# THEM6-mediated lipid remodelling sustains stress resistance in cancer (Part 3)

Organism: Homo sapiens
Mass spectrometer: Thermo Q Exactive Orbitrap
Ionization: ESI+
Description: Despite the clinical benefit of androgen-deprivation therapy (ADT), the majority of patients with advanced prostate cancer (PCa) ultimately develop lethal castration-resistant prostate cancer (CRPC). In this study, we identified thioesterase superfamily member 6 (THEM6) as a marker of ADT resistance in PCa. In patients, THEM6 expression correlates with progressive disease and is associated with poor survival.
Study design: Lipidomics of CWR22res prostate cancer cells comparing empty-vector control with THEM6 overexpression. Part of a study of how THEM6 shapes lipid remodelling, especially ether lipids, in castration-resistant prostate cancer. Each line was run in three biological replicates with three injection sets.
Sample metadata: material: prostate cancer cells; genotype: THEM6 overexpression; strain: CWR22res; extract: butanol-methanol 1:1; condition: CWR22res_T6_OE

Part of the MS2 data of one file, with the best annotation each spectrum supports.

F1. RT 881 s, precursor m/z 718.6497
369.351   100 = C27H45+
546.089   14
352.143   14
320.265   13
627.512   13
161.132   13 = C12H17+
517.187   13
189.163   11 = C14H21+
158.131   11
76.996   10
111.145   10
Result: Lipid: CE 22:4 (C49H80O2, [M+NH4]+). The chain is known only by its carbons and double bonds.

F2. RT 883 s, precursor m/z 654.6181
369.349   100 = C27H45+
262.906   64
290.145   9
501.713   9
254.244   8
292.072   8
410.118   7
51.932   5
Result: cholesteryl ester; CE 17:1; C44H76O2; [M+NH4]+.

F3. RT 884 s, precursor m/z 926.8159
605.548   100 = C39H73O4+
625.514   56
627.531   41 = C41H71O4+
203.178   33 = C15H23+
653.539   27
341.304   26 = C21H41O3+
579.534   24 = C37H71O4+
95.085   21 = C7H11+
287.234   20
269.225   20 = C20H29+
339.290   18 = C24H37N+•
229.777   15
81.070   13 = C6H9+
Result: Lipid: TG 56:5 (C59H104O6, [M+NH4]+). Sum composition; the individual chains are not resolved.

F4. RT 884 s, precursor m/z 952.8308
605.548   100 = C39H73O4+
651.532   95 = C43H71O4+
653.546   91 = C43H73O4+
675.408   59
641.651   57
671.519   56 = C42H71O6+
289.105   54 = C16H17O5+
704.412   52
272.261   49
Result: [M+NH4]+ of TG 58:6, C61H106O6 (rule-based lipid annotation).

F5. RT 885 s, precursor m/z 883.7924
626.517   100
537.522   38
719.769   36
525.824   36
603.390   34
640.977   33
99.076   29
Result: No annotation.

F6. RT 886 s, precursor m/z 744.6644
369.351   100 = C27H45+
352.333   22
350.071   22
131.126   21
69.896   21
104.919   19
84.992   18
168.172   18
58.060   18
78.901   16
Result: cholesteryl ester; CE 24:5; C51H82O2; [M+NH4]+. Double-bond position and branching are not determined.

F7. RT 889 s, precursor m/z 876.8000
577.517   100 = C37H69O4+
603.533   44 = C39H71O4+
265.252   7 = C18H33O+
575.502   6 = C37H67O4+
605.550   6 = C39H73O4+
95.085   4 = C7H11+
83.085   4
81.070   3
97.101   3
109.101   3
239.235   2
135.116   2
121.101   2
69.070   2
67.054   2
123.117   2
247.243   2
71.086   2
67.060   2
85.101   2
549.486   1
339.288   1
Result: triacylglycerol; TG 52:2; C55H102O6; [M+NH4]+.

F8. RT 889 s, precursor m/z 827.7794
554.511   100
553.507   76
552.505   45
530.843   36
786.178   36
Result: Unassigned.

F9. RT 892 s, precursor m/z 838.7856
565.517   100 = C36H69O4+
551.501   50 = C35H67O4+
537.485   13 = C34H65O4+
579.534   6 = C37H71O4+
239.236   5 = C16H31O+
593.547   4 = C38H73O4+
95.085   4
97.101   3
71.085   3
109.101   3
83.085   3
81.070   2
85.101   2
123.117   2
565.592   2
523.468   1
137.132   1
673.532   1
111.116   1
69.070   1
313.273   1
543.795   1
Result: Lipid: TG 49:0 (C52H100O6, [M+NH4]+).

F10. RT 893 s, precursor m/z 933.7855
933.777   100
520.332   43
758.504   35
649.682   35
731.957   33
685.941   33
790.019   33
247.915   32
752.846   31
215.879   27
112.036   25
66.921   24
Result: Unassigned.

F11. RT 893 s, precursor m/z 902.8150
603.533   100 = C39H71O4+
577.517   22 = C37H69O4+
629.548   17 = C41H73O4+
601.517   13 = C39H69O4+
605.550   9 = C39H73O4+
265.252   8 = C18H33O+
339.288   7 = C21H39O3+
579.535   6 = C37H71O4+
109.101   5 = C8H13+
95.085   4 = C7H11+
67.060   4
81.070   4
313.273   4
83.085   4
135.116   3
69.070   3
551.499   3
97.101   2
121.101   2
123.116   2
85.101   2
67.056   2
Result: triacylglycerol; TG 54:3; C57H104O6; [M+NH4]+.

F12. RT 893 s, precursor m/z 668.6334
369.350   100 = C27H45+
161.132   9 = C12H17+
147.117   7 = C11H15+
135.116   7 = C10H15+
149.133   5 = C11H17+
175.147   5 = C13H19+
243.210   5 = C18H27+
203.178   5 = C15H23+
189.164   5 = C14H21+
369.397   5
287.273   4
83.086   3
215.179   3
93.069   3
109.101   3
123.117   3
540.466   2
71.085   2
611.342   2
201.162   2
340.836   2
219.208   2
Result: cholesteryl ester; CE 18:1; C45H78O2; [M+NH4]+.

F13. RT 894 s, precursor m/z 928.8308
629.549   100 = C41H73O4+
605.546   49 = C39H73O4+
627.531   38 = C41H71O4+
603.538   37
577.516   37 = C37H69O4+
655.563   31 = C43H75O4+
339.287   15
289.251   15 = C20H33O+
95.085   15 = C7H11+
631.564   12 = C41H75O4+
109.101   12 = C8H13+
67.054   11 = C5H7+
81.070   9 = C6H9+
265.251   9 = C18H33O+
121.101   8 = C9H13+
838.707   7
299.269   7
144.876   7
852.488   7
83.085   7 = C6H11+
254.943   7
269.101   6 = C13H17O6+
Result: Lipid: TG 56:4 (C59H106O6, [M+NH4]+).

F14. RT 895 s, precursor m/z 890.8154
591.533   100 = C38H71O4+
577.517   44 = C37H69O4+
617.548   37 = C40H73O4+
603.533   24 = C39H71O4+
605.548   12 = C39H73O4+
589.517   11 = C38H69O4+
563.501   8 = C36H67O4+
95.085   7 = C7H11+
265.252   7 = C18H33O+
83.085   5 = C6H11+
109.101   5 = C8H13+
81.070   4 = C6H9+
97.101   3
279.267   3
71.085   3
239.236   3
111.116   2
135.116   2
121.101   2
123.116   2
69.070   2
67.054   2
Result: [M+NH4]+ of TG 53:2, C56H104O6 (rule-based lipid annotation).

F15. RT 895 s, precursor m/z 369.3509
369.350   100 = C27H45+ precursor
161.132   22 = C12H17+
147.116   18 = C11H15+
135.116   14 = C10H15+
109.101   11 = C8H13+
175.148   9 = C13H19+
81.070   9 = C6H9+
149.132   8 = C11H17+
95.085   8 = C7H11+
243.210   6 = C18H27+
215.178   6 = C16H23+
259.241   6 = C19H31+
203.179   6 = C15H23+
257.225   6 = C19H29+
189.162   5 = C14H21+
233.225   5 = C17H29+
97.100   5 = C7H13+
121.100   5 = C9H13+
287.272   5 = C21H35+
123.116   4 = C9H15+
71.085   4 = C5H11+
83.085   4 = C6H11+
Result: Composition C27H45+; not identified further. Class: Steroids and steroid derivatives. Confidence 1.00.

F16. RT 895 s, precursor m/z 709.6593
59.061   100 = C2H7N2+
361.063   11
317.165   10
550.657   10
126.883   10
96.875   8
102.125   7
Result: Composition C47H85N2O2+; not identified further. This ion alone may not settle the call. Confidence 0.95.

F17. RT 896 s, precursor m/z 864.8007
591.533   100 = C38H71O4+
565.517   72 = C36H69O4+
577.517   68 = C37H69O4+
563.501   28 = C36H67O4+
551.501   19 = C35H67O4+
579.532   16 = C37H71O4+
605.548   9 = C39H73O4+
95.085   8 = C7H11+
239.236   7 = C16H31O+
83.085   6 = C6H11+
71.085   6 = C5H11+
109.101   6 = C8H13+
97.101   5 = C7H13+
265.252   5 = C18H33O+
81.070   5 = C6H9+
123.116   4
537.483   3
85.101   3
313.274   2
593.547   2
111.116   2
69.070   2
Result: Level 3: TG 51:1 | C54H102O6 | [M+NH4]+.

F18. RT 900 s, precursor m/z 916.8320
617.547   100 = C40H73O4+
605.545   35
603.532   30 = C39H71O4+
524.806   18
591.528   17
833.224   14
786.096   14
502.611   13
638.353   12
373.022   12
78.901   10
Result: Level 3: TG 55:3 | C58H106O6 | [M+NH4]+. Sum composition; the individual chains are not resolved.

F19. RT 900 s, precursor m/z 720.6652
369.351   100 = C27H45+
524.800   23
426.828   17
147.116   12 = C11H15+
412.052   11
377.310   11
169.925   10
Result: Lipid: CE 22:3 (C49H82O2, [M+NH4]+).

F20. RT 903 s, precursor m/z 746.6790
369.353   100
563.791   26
55.986   20
192.137   20 = C12H18NO+
243.815   19
181.208   19
244.809   17
55.011   16
Result: cholesteryl ester; CE 24:4; C51H84O2; [M+NH4]+.

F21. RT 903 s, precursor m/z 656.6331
369.351   100 = C27H45+
299.358   17
168.050   15
352.273   15
270.809   14
56.062   13
118.894   12
85.903   11
Result: [M+NH4]+ of CE 17:0, C44H78O2 (rule-based lipid annotation).

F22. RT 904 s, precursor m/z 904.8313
605.548   100 = C39H73O4+
603.533   40 = C39H71O4+
577.517   34 = C37H69O4+
631.564   26 = C41H75O4+
265.252   7 = C18H33O+
95.085   5 = C7H11+
81.070   4
97.101   4
83.085   4
109.101   3
71.085   2
121.101   2
135.116   2
123.116   2
111.116   2
69.070   2
239.236   2
293.284   2
339.287   2
247.242   2
67.060   2
267.268   1
Result: Level 3: TG 54:2 | C57H106O6 | [M+NH4]+.

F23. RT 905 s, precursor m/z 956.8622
657.580   100 = C43H77O4+
603.531   56 = C39H71O4+
629.545   15
858.745   15
631.565   11 = C41H75O4+
575.494   9
659.593   8 = C43H79O4+
573.380   8
167.115   7
172.221   6
Result: Level 3: TG 58:4 | C61H110O6 | [M+NH4]+.

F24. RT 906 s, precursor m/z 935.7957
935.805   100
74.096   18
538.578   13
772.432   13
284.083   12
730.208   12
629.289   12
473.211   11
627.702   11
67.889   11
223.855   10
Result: No annotation.

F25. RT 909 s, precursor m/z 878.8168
579.533   100 = C37H71O4+
577.517   98 = C37H69O4+
605.548   90 = C39H73O4+
551.501   12 = C35H67O4+
95.085   8 = C7H11+
265.252   6 = C18H33O+
239.236   6 = C16H31O+
81.070   6 = C6H9+
109.101   5 = C8H13+
97.101   5 = C7H13+
83.085   5 = C6H11+
71.085   4 = C5H11+
123.116   4
607.560   3
267.268   3
313.274   3
341.306   3
111.117   3
67.054   3
69.070   2
85.101   2
135.117   2
Result: Lipid: TG 52:1 (C55H104O6, [M+NH4]+).
